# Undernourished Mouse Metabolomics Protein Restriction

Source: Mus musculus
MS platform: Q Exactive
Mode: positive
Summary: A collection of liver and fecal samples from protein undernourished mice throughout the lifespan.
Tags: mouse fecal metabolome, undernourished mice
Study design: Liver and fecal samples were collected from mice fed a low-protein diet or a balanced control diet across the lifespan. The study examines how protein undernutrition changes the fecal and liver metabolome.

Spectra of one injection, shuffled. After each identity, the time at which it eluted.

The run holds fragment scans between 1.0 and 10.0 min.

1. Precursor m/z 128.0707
strong (>30%): 82.0650 [C5H8N+] 128.0705 [C6H10NO2+ (precursor)]
medium (5-30%): 55.0545 [C4H7+] 57.0700 [C4H9+] 83.0855 100.0392 [C4H6NO2+] 100.0755 [C5H10NO+] 110.0601 [C6H8NO+] 111.0442 [C6H7O2+]
What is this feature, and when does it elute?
The ion is C6H10NO2+. Likely class: Carboxylic acids and derivatives. (p = 1.00). Elutes at 1.9 min.

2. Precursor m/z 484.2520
strong (>30%): 359.1650 [C14H24FN6O2S+]
medium (5-30%): 55.0553 83.0868 110.0619 [C3H9FNO2+] 152.0730 [C5H14NO2S+] 166.0888 [C6H16NO2S+] 180.1047 [C7H18NO2S+] 271.1480 299.1438 331.1702 484.2509 [C21H35FN7O3S+ (precursor)]
weak (<5%): 108.0825 [C4H11FNO+] 211.1262 303.1755
Identity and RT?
Formula only (level 4): ion C21H35FN7O3S+; adduct uncertain. Elutes at 5.2 min.

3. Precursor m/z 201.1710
strong (>30%): 72.0807 [C4H10N+] 141.1385 [C8H17N2+] 142.1226 [C8H16NO+] 184.1447 [C9H18N3O+] 201.1705 [C9H21N4O+ (precursor)]
medium (5-30%): 81.0695 [C6H9+] 86.0962 [C5H12N+] 100.0754 [C5H10NO+] 113.9636 114.1027 [C5H12N3+] 141.9587 155.9741 159.9690 177.9561
Which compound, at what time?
Ion C9H21N4O+, likely [M+H]+ of C9H20N4O; structure open. Likely class: Carboxylic acids and derivatives. (p = 0.93). Elutes at 2.1 min.
Candidates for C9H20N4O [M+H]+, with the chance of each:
N-[4-(diaminomethylideneamino)butyl]butanamide, CCCC(=O)NCCCCNC(=N)N 20%
not listed 80%

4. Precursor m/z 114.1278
strong (>30%): 55.0545 [C4H7+] 58.0653 [C3H8N+] 72.0806 [C4H10N+] 114.1276 [C7H16N+ (precursor)]
medium (5-30%): 68.0497 69.0698 [C5H9+] 70.0652 [C4H8N+] 71.0854 [C5H11+] 74.0964 [C4H12N+] 86.0963 [C5H12N+] 96.0805 97.0761 97.1011 [C7H13+] 107.0587
Which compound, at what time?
The ion is C7H16N+. (p = 0.98). Elutes at 10.0 min.

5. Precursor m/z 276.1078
strong (>30%): 138.0547 [C7H8NO2+]
medium (5-30%): 84.0441 [C4H6NO+] 96.0442 [C5H6NO+] 97.0280 [C5H5O2+] 98.0599 [C5H8NO+] 109.0288 [C6H5O2+] 126.0548 [C6H8NO2+] 144.0651 [C6H10NO3+] 168.0652 [C8H10NO3+] 186.0758 [C8H12NO4+] 246.9588 276.1060 [C11H18NO7+ (precursor)]
weak (<5%): 120.1420 142.0456
Annotation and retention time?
The ion is C11H18NO7+. Likely class: Organooxygen compounds. (p = 1.00). Elutes at 1.2 min.

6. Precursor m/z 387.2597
strong (>30%): 100.0755 [C5H10NO+] 387.2591 [C18H35N4O5+ (precursor)]
medium (5-30%): 58.0652 [C3H8N+] 70.0650 [C4H8N+] 72.0808 [C4H10N+] 84.0445 [C4H6NO+] 98.0605 [C5H8NO+] 130.0495 [C5H8NO3+] 141.1012 [C7H13N2O+] 187.1073 [C8H15N2O3+] 188.1756 [C9H22N3O+] 257.1485 [C12H21N2O4+] 348.1796
weak (<5%): 124.0755 [C7H10NO+]
Identity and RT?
Ion C18H35N4O5+, likely [M+H]+ of C18H34N4O5; structure open. Likely class: Carboxylic acids and derivatives. (p = 0.95). Elutes at 2.9 min.

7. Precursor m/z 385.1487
strong (>30%): 180.1044 303.1744
medium (5-30%): 120.0825 [C5H11FNO+] 124.0775 138.0934
weak (<5%): 96.0822
Which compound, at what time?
C20H22FN4OS+ fits the precursor and fragments; [M+H]+ of C20H21FN4OS. Structure not assigned. Elutes at 4.4 min.
